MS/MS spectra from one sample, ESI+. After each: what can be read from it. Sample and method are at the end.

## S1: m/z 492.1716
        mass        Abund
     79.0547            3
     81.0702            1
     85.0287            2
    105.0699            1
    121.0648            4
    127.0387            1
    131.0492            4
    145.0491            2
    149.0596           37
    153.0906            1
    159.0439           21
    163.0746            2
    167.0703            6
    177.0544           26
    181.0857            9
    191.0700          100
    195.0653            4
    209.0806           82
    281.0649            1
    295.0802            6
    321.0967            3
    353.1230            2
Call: Likely formula C20H26O13 ([M+NH4]+, ion C20H30NO13+). Class: Prenol lipids. Estimated probability 0.98. Retention time: 269 s.
Peak assignments: 149.0596: C9H9O2+ | 159.0439: C10H7O2+ | 167.0703: C9H11O3+ | 177.0544: C10H9O3+ | 181.0857: C10H13O3+ | 191.0700: C11H11O3+ | 195.0653: C10H11O4+ | 209.0806: C11H13O4+ | 295.0802: C14H15O7+ (loss of C6H15NO6)

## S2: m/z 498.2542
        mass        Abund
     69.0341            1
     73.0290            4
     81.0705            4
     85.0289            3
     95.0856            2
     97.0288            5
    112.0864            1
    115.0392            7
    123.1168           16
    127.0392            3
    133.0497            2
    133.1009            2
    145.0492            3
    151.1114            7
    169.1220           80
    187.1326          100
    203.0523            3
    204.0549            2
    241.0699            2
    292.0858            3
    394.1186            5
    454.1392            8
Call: Likely formula C21H36O12 ([M+NH4]+, ion C21H40NO12+). Estimated probability 0.98. Retention time: 269 s.
Peak assignments: 73.0290: C3H5O2+ | 97.0288: C5H5O2+ | 115.0392: C5H7O3+ | 123.1168: C9H15+ | 151.1114: C10H15O+ | 169.1220: C10H17O2+ | 187.1326: C10H19O3+

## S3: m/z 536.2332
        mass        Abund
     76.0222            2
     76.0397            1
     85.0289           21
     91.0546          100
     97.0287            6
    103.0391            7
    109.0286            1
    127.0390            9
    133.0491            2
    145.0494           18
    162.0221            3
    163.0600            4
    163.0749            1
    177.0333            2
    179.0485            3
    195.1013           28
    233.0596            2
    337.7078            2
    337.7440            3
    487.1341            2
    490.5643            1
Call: Composition C23H38NO13+; not identified further. Estimated probability 0.91. Retention time: 274 s.
Peak assignments: 85.0289: C4H5O2+ | 91.0546: C7H7+ | 97.0287: C5H5O2+ | 103.0391: C4H7O3+ | 127.0390: C6H7O3+ | 145.0494: C6H9O4+ | 163.0600: C6H11O5+ | 195.1013: C11H15O3+

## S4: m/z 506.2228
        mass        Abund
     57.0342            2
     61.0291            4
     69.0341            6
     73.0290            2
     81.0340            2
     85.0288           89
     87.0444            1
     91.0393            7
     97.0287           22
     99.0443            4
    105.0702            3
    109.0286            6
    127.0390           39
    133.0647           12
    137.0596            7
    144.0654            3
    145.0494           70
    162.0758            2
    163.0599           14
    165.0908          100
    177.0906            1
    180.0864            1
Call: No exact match. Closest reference: Glucopyranoside, 2-hydroxy-4-(2-propen-1-yl)phenyl 6-O-beta-D-glucopyranosyl-, CC=Cc1ccc(OC2OC(COC3OC(CO)C(O)C(O)C3O)C(O)C(O)C2O)c(O)c1 ([M+NH4]+ 492.2076), shifted by +14.0157 (+CH2). 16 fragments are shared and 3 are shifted. That gives C22H32O12 ([M+NH4]+). Likely change: one more CH2 (methylated form or homolog). Treat the relationship as a lead only. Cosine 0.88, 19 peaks. Retention time: 277 s.
Peak assignments: 73.0290: C3H5O2+ | 81.0340: C5H5O+ | 85.0288: C4H5O2+ | 87.0444: C4H7O2+ | 91.0393: C3H7O3+ | 97.0287: C5H5O2+ | 99.0443: C5H7O2+ | 105.0702: C8H9+ | 109.0286: C6H5O2+ | 127.0390: C6H7O3+ | 133.0647: C9H9O+ | 137.0596: C8H9O2+ | 145.0494: C6H9O4+ | 162.0758: C6H12NO4+ | 163.0599: C6H11O5+ | 165.0908: C10H13O2+

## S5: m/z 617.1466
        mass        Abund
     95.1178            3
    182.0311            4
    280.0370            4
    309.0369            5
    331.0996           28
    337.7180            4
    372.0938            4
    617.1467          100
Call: Composition C27H30NaO15+; not identified further. Estimated probability 0.96. Retention time: 277 s.
Ranked candidates for C27H30O15 [M+Na]+: Kaempferol-7-O-neohesperidoside, CC1OC(OC2C(Oc3cc(O)c4c(=O)c(O)c(-c5ccc(O)cc5)oc4c3)OC(CO)C(O)C2O)C(O)C(O)C1O: 30% | kaempferol-3-O-rutinoside, CC1OC(OCC2OC(Oc3c(-c4ccc(O)cc4)oc4cc(O)cc(O)c4c3=O)C(O)C(O)C2O)C(O)C(O)C1O: 29% | CC1OC(OCC2OC(Oc3cc(O)cc4oc(-c5ccc(O)cc5)c(O)c(=O)c34)C(O)C(O)C2O)C(O)C(O)C1O: 6% | Multiflorin B, CC1OC(Oc2c(-c3ccc(O)cc3)oc3cc(O)cc(O)c3c2=O)C(O)C(O)C1OC1OC(CO)C(O)C(O)C1O: 5% | CC1OC(OC2C(Oc3c(O)cc4oc(-c5ccc(O)cc5)cc(=O)c4c3O)OC(CO)C(O)C2O)C(O)C(O)C1O: 4% | not listed: 26%
Peak assignments: 309.0369: C15H10NaO6+ | 331.0996: C12H20NaO9+ | 617.1467: C27H30NaO15+ precursor

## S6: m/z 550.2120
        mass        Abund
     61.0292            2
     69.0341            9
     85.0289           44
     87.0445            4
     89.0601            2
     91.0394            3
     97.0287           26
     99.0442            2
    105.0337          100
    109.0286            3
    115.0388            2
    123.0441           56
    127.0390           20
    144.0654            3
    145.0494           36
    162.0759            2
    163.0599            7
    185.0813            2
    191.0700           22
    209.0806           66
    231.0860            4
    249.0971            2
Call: Likely formula C23H32O14 ([M+NH4]+, ion C23H36NO14+). Estimated probability 0.99. Retention time: 278 s.
Peak assignments: 69.0341: C4H5O+ | 85.0289: C4H5O2+ | 87.0445: C4H7O2+ | 97.0287: C5H5O2+ | 105.0337: C7H5O+ | 123.0441: C7H7O2+ | 127.0390: C6H7O3+ | 145.0494: C6H9O4+ | 163.0599: C6H11O5+ | 191.0700: C11H11O3+ | 209.0806: C11H13O4+ | 231.0860: C10H15O6+

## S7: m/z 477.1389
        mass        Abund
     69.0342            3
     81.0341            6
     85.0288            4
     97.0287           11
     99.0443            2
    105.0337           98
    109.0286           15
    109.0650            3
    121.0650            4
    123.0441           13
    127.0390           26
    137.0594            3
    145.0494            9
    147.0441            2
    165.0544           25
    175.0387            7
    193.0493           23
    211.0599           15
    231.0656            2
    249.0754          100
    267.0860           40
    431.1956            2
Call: Likely formula C23H24O11 ([M+H]+, ion C23H25O11+). Estimated probability 0.86. Retention time: 281 s.
Peak assignments: 81.0341: C5H5O+ | 97.0287: C5H5O2+ | 105.0337: C7H5O+ | 109.0286: C6H5O2+ | 121.0650: C8H9O+ | 123.0441: C7H7O2+ | 127.0390: C6H7O3+ | 145.0494: C6H9O4+ | 165.0544: C9H9O3+ | 175.0387: C10H7O3+ | 193.0493: C10H9O4+ | 211.0599: C10H11O5+ | 249.0754: C13H13O5+ | 267.0860: C13H15O6+

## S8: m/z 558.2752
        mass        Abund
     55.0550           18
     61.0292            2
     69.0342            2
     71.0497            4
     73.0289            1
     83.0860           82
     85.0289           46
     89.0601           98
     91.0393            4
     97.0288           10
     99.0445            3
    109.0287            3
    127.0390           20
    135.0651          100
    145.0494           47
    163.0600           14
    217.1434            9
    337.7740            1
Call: Likely formula C23H40O14 ([M+NH4]+, ion C23H44NO14+). Class: Fatty Acyls. Estimated probability 0.99. Retention time: 283 s.
Peak assignments: 55.0550: C4H7+ | 71.0497: C4H7O+ | 83.0860: C6H11+ | 85.0289: C4H5O2+ | 89.0601: C4H9O2+ | 97.0288: C5H5O2+ | 127.0390: C6H7O3+ | 135.0651: C5H11O4+ | 145.0494: C6H9O4+ | 163.0600: C6H11O5+ | 217.1434: C11H21O4+

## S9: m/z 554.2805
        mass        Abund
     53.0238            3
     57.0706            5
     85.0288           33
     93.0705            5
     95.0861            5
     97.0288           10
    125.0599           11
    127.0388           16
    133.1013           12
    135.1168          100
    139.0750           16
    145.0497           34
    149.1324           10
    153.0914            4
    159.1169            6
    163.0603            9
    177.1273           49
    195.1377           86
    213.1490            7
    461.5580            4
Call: Likely formula C24H40O13 ([M+NH4]+, ion C24H44NO13+). Estimated probability 0.99. Retention time: 284 s.
Peak assignments: 57.0706: C4H9+ | 85.0288: C4H5O2+ | 93.0705: C7H9+ | 95.0861: C7H11+ | 97.0288: C5H5O2+ | 125.0599: C7H9O2+ | 127.0388: C6H7O3+ | 133.1013: C10H13+ | 135.1168: C10H15+ | 139.0750: C8H11O2+ | 145.0497: C6H9O4+ | 149.1324: C11H17+ | 153.0914: C9H13O2+ | 159.1169: C12H15+ | 163.0603: C6H11O5+ | 177.1273: C12H17O+ | 195.1377: C12H19O2+ | 213.1490: C12H21O3+

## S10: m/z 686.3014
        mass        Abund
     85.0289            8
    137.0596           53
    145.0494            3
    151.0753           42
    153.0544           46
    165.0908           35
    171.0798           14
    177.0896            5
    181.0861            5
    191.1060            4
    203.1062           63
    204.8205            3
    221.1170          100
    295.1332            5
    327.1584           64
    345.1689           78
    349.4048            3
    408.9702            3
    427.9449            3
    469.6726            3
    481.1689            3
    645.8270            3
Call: Likely formula C32H44O15 ([M+NH4]+, ion C32H48NO15+). Class: Lignan glycosides. Estimated probability 0.99. Retention time: 286 s.
Peak assignments: 85.0289: C4H5O2+ | 137.0596: C8H9O2+ | 151.0753: C9H11O2+ | 153.0544: C8H9O3+ | 165.0908: C10H13O2+ | 171.0798: C12H11O+ | 181.0861: C10H13O3+ | 203.1062: C13H15O2+ | 221.1170: C13H17O3+ | 295.1332: C19H19O3+ | 327.1584: C20H23O4+ | 345.1689: C20H25O5+

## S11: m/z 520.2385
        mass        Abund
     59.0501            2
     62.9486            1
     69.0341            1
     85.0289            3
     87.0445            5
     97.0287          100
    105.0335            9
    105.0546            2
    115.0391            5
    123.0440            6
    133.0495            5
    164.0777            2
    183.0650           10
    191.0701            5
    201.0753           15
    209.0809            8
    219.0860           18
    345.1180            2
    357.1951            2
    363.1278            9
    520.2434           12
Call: Likely formula C23H34O12 ([M+NH4]+, ion C23H38NO12+). Estimated probability 0.99. Retention time: 286 s.
Peak assignments: 87.0445: C4H7O2+ | 97.0287: C5H5O2+ | 105.0335: C7H5O+ | 115.0391: C5H7O3+ | 123.0440: C7H7O2+ | 133.0495: C5H9O4+ | 183.0650: C9H11O4+ | 191.0701: C11H11O3+ | 201.0753: C9H13O5+ | 209.0809: C11H13O4+ | 219.0860: C9H15O6+ | 363.1278: C15H23O10+ (loss of C8H15NO2) | 520.2434: C23H38NO12+ precursor

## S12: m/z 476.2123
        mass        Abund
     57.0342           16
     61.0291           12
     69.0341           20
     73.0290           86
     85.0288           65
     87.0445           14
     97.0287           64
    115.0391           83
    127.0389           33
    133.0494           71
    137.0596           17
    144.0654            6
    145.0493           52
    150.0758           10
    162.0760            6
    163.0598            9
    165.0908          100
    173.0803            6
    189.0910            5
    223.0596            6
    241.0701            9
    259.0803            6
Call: Level 3: related to the [M+NH4]+ ion of a known compound, CC(C)=CCc1cc(OC2OC(COC3OCC(O)(CO)C3O)C(O)C(O)C2O)ccc1O, with -CH2 (-14.0157 Da). (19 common, 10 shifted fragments) So [M+NH4]+ of C21H30O11. Treat the relationship as a lead only. Retention time: 288 s.
Peak assignments: 57.0342: C3H5O+ | 61.0291: C2H5O2+ | 69.0341: C4H5O+ | 73.0290: C3H5O2+ | 85.0288: C4H5O2+ | 87.0445: C4H7O2+ | 97.0287: C5H5O2+ | 115.0391: C5H7O3+ | 127.0389: C6H7O3+ | 133.0494: C5H9O4+ | 145.0493: C6H9O4+ | 150.0758: C5H12NO4+ | 163.0598: C6H11O5+ | 165.0908: C10H13O2+ | 189.0910: C12H13O2+ | 223.0596: C11H11O5+ | 241.0701: C11H13O6+ | 259.0803: C11H15O7+

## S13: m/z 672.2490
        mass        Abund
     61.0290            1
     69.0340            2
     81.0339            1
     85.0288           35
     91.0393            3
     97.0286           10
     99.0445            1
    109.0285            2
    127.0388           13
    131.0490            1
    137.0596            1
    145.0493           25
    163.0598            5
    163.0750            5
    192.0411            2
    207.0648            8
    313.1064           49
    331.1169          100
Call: Likely formula C30H38O16 ([M+NH4]+, ion C30H42NO16+). Estimated probability 0.98. Retention time: 289 s.
Peak assignments: 85.0288: C4H5O2+ | 97.0286: C5H5O2+ | 127.0388: C6H7O3+ | 145.0493: C6H9O4+ | 163.0598: C6H11O5+ | 163.0750: C10H11O2+ | 207.0648: C11H11O4+ | 313.1064: C18H17O5+ | 331.1169: C18H19O6+

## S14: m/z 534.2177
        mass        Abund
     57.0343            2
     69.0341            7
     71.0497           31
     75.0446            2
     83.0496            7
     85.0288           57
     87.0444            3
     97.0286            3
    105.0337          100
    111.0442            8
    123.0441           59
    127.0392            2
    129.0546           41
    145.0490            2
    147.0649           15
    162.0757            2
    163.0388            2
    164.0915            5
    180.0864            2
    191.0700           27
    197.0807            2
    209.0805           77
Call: Likely formula C23H32O13 ([M+NH4]+, ion C23H36NO13+). Estimated probability 1.00. Retention time: 291 s.
Peak assignments: 69.0341: C4H5O+ | 71.0497: C4H7O+ | 83.0496: C5H7O+ | 85.0288: C4H5O2+ | 105.0337: C7H5O+ | 111.0442: C6H7O2+ | 123.0441: C7H7O2+ | 129.0546: C6H9O3+ | 147.0649: C6H11O4+ | 164.0915: C6H14NO4+ | 191.0700: C11H11O3+ | 209.0805: C11H13O4+

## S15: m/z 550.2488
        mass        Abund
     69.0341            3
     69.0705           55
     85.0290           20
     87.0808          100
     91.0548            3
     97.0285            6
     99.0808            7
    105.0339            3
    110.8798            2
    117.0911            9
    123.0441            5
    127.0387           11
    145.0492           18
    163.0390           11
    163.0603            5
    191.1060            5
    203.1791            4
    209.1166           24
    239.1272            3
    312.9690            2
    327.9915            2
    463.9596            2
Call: Likely formula C24H36O13 ([M+NH4]+, ion C24H40NO13+). Estimated probability 0.99. Retention time: 291 s.
Peak assignments: 69.0705: C5H9+ | 85.0290: C4H5O2+ | 87.0808: C5H11O+ | 97.0285: C5H5O2+ | 99.0808: C6H11O+ | 117.0911: C6H13O2+ | 123.0441: C7H7O2+ | 127.0387: C6H7O3+ | 145.0492: C6H9O4+ | 163.0390: C9H7O3+ | 163.0603: C6H11O5+ | 191.1060: C12H15O2+ | 203.1791: C15H23+ | 209.1166: C12H17O3+

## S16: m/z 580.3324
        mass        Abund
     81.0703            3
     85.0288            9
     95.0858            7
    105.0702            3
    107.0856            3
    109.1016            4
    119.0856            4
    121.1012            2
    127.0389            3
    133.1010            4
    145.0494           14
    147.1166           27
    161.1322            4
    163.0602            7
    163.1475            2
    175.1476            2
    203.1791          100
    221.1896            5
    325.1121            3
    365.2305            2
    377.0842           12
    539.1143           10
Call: Likely formula C27H46O12 ([M+NH4]+, ion C27H50NO12+). Estimated probability 0.97. Retention time: 292 s.
Peak assignments: 85.0288: C4H5O2+ | 95.0858: C7H11+ | 109.1016: C8H13+ | 145.0494: C6H9O4+ | 147.1166: C11H15+ | 163.0602: C6H11O5+ | 203.1791: C15H23+ | 221.1896: C15H25O+

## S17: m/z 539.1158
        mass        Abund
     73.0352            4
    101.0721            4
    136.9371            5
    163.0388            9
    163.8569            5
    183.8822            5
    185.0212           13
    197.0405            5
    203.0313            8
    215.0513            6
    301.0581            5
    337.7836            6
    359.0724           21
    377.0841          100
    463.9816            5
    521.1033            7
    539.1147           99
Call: [M+Na]+ of C25H24O12: Isochlorogenic acid A, O=C(C=Cc1ccc(O)c(O)c1)OC1CC(O)(C(=O)O)CC(OC(=O)C=Cc2ccc(O)c(O)c2)C1O, or an isomer much like it. Class: Organooxygen compounds. Estimated probability 0.92. Retention time: 297 s.
Ranked candidates for C25H24O12 [M+Na]+: Isochlorogenic acid A, O=C(C=Cc1ccc(O)c(O)c1)OC1CC(O)(C(=O)O)CC(OC(=O)C=Cc2ccc(O)c(O)c2)C1O: 36% | 3,4-di-O-caffeoylquinic acid, O=C(C=Cc1ccc(O)c(O)c1)OC1CC(O)(C(=O)O)CC(O)C1OC(=O)C=Cc1ccc(O)c(O)c1: 10% | Cynarin, O=C(C=Cc1ccc(O)c(O)c1)OC1CC(OC(=O)C=Cc2ccc(O)c(O)c2)(C(=O)O)CC(O)C1O: 8% | 1,4-Dicaffeoylquinic acid, O=C(C=Cc1ccc(O)c(O)c1)OC1C(O)CC(OC(=O)C=Cc2ccc(O)c(O)c2)(C(=O)O)CC1O: 4% | not listed: 42%
Peak assignments: 163.0388: C9H7O3+ | 185.0212: C9H6NaO3+ | 203.0313: C9H8NaO4+ | 377.0841: C16H18NaO9+ (loss of C9H6O3) | 539.1147: C25H24NaO12+ precursor

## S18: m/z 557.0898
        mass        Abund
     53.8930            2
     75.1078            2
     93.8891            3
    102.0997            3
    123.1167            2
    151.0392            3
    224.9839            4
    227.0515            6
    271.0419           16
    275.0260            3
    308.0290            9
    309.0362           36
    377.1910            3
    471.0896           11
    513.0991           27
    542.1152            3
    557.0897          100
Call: Likely formula C24H22O14 ([M+Na]+, ion C24H22NaO14+). Class: Flavonoids. Estimated probability 0.97. Retention time: 299 s.
Ranked candidates for C24H22O14 [M+Na]+: UNII-Y21Y84KXUM, O=C(O)CC(=O)OCC1OC(Oc2c(-c3ccc(O)cc3)oc3cc(O)cc(O)c3c2=O)C(O)C(O)C1O: 49% | O=C(O)CC(=O)OC1C(O)C(CO)OC(Oc2c(-c3ccc(O)cc3)oc3cc(O)cc(O)c3c2=O)C1O: 13% | O=C(O)CC(=O)OC1C(CO)OC(Oc2c(-c3ccc(O)cc3)oc3cc(O)cc(O)c3c2=O)C(O)C1O: 11% | not listed: 27%
Peak assignments: 123.1167: C9H15+ | 151.0392: C8H7O3+ | 271.0419: C9H12NaO8+ | 308.0290: C15H9NaO6+• | 309.0362: C15H10NaO6+ | 471.0896: C21H20NaO11+ (loss of C3H2O3) | 513.0991: C23H22NaO12+ (loss of CO2) | 557.0897: C24H22NaO14+ precursor

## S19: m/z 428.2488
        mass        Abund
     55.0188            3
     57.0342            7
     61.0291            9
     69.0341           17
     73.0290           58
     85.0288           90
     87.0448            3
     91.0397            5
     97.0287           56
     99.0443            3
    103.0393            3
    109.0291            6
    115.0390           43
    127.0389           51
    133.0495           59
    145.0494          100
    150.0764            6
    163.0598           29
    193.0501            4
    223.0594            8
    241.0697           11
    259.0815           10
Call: Likely formula C18H34O10 ([M+NH4]+, ion C18H38NO10+). Estimated probability 1.00. Retention time: 300 s.
Ranked candidates for C18H34O10 [M+NH4]+: CCCCCCCOC1OC(COC2OCC(O)C(O)C2O)C(O)C(O)C1O (in silico): 20% | not listed: 80%
Peak assignments: 57.0342: C3H5O+ | 61.0291: C2H5O2+ | 69.0341: C4H5O+ | 73.0290: C3H5O2+ | 85.0288: C4H5O2+ | 91.0397: C3H7O3+ | 97.0287: C5H5O2+ | 109.0291: C6H5O2+ | 115.0390: C5H7O3+ | 127.0389: C6H7O3+ | 133.0495: C5H9O4+ | 145.0494: C6H9O4+ | 150.0764: C5H12NO4+ | 163.0598: C6H11O5+ | 223.0594: C11H11O5+

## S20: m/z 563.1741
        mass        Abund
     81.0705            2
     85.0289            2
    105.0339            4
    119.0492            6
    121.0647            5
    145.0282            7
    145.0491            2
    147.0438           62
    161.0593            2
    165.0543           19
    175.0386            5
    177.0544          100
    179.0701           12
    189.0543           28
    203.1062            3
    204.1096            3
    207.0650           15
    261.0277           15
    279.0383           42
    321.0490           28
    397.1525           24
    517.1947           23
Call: Composition C27H31O13+; not identified further. Class: Prenol lipids. Estimated probability 0.99. Retention time: 304 s.
Peak assignments: 105.0339: C7H5O+ | 119.0492: C8H7O+ | 121.0647: C8H9O+ | 145.0282: C9H5O2+ | 147.0438: C9H7O2+ | 165.0543: C9H9O3+ | 175.0386: C10H7O3+ | 177.0544: C10H9O3+ | 179.0701: C10H11O3+ | 189.0543: C11H9O3+ | 207.0650: C11H11O4+

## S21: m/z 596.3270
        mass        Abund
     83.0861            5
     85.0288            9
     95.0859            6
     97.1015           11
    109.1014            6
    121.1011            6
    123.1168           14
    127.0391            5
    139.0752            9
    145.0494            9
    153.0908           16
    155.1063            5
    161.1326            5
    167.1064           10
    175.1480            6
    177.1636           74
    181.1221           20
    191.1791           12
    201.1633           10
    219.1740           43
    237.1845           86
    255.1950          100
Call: Likely formula C27H46O13 ([M+NH4]+, ion C27H50NO13+). Estimated probability 0.97. Retention time: 306 s.
Peak assignments: 83.0861: C6H11+ | 85.0288: C4H5O2+ | 95.0859: C7H11+ | 97.1015: C7H13+ | 109.1014: C8H13+ | 121.1011: C9H13+ | 123.1168: C9H15+ | 127.0391: C6H7O3+ | 139.0752: C8H11O2+ | 145.0494: C6H9O4+ | 153.0908: C9H13O2+ | 155.1063: C9H15O2+ | 161.1326: C12H17+ | 167.1064: C10H15O2+ | 175.1480: C13H19+ | 177.1636: C13H21+ | 181.1221: C11H17O2+ | 191.1791: C14H23+ | 201.1633: C15H21+ | 219.1740: C15H23O+ | 237.1845: C15H25O2+ | 255.1950: C15H27O3+

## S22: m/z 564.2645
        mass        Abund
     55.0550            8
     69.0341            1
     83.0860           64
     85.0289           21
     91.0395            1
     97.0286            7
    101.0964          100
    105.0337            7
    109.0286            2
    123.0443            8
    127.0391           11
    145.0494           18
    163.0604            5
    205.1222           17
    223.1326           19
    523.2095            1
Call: Likely formula C25H38O13 ([M+NH4]+, ion C25H42NO13+). Estimated probability 1.00. Retention time: 307 s.
Peak assignments: 55.0550: C4H7+ | 83.0860: C6H11+ | 85.0289: C4H5O2+ | 97.0286: C5H5O2+ | 101.0964: C6H13O+ | 105.0337: C7H5O+ | 123.0443: C7H7O2+ | 127.0391: C6H7O3+ | 145.0494: C6H9O4+ | 163.0604: C6H11O5+ | 205.1222: C13H17O2+ | 223.1326: C13H19O3+

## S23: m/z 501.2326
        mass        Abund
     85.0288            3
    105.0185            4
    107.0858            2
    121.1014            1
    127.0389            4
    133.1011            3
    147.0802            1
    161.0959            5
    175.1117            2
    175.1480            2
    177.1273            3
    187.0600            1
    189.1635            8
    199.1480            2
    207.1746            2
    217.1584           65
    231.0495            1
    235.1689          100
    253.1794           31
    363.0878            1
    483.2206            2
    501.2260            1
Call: Composition C24H37O11+; not identified further. Class: Prenol lipids. Estimated probability 0.98. Retention time: 308 s.
Peak assignments: 127.0389: C6H7O3+ | 161.0959: C11H13O+ | 189.1635: C14H21+ | 217.1584: C15H21O+ | 235.1689: C15H23O2+ | 253.1794: C15H25O3+

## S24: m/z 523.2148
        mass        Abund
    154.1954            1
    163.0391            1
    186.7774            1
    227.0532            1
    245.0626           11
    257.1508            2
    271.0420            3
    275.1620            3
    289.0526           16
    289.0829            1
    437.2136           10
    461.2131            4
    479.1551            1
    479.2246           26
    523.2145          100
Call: Likely formula C24H36O11 ([M+Na]+, ion C24H36NaO11+). Class: Prenol lipids. Estimated probability 0.99. Retention time: 308 s.
Peak assignments: 245.0626: C8H14NaO7+ | 257.1508: C15H22NaO2+ | 271.0420: C9H12NaO8+ | 275.1620: C15H24NaO3+ | 289.0526: C9H14NaO9+ | 437.2136: C21H34NaO8+ (loss of C3H2O3) | 461.2131: C23H34NaO8+ (loss of CH2O3) | 479.2246: C23H36NaO9+ (loss of CO2) | 523.2145: C24H36NaO11+ precursor

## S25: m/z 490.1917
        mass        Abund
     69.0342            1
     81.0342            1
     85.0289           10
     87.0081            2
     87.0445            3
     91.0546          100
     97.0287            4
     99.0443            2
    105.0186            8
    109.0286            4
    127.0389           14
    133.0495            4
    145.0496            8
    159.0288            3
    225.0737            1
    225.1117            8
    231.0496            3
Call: Likely formula C21H28O12 ([M+NH4]+, ion C21H32NO12+). Estimated probability 0.98. Retention time: 309 s.
Peak assignments: 85.0289: C4H5O2+ | 91.0546: C7H7+ | 97.0287: C5H5O2+ | 105.0186: C3H5O4+ | 109.0286: C6H5O2+ | 127.0389: C6H7O3+ | 145.0496: C6H9O4+ | 225.1117: C12H17O4+

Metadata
Source: Gardenia jasminoides
Acquired on: Orbitrap Fusion
Setting: botanical garden, adult live plants
Material: flower
Project: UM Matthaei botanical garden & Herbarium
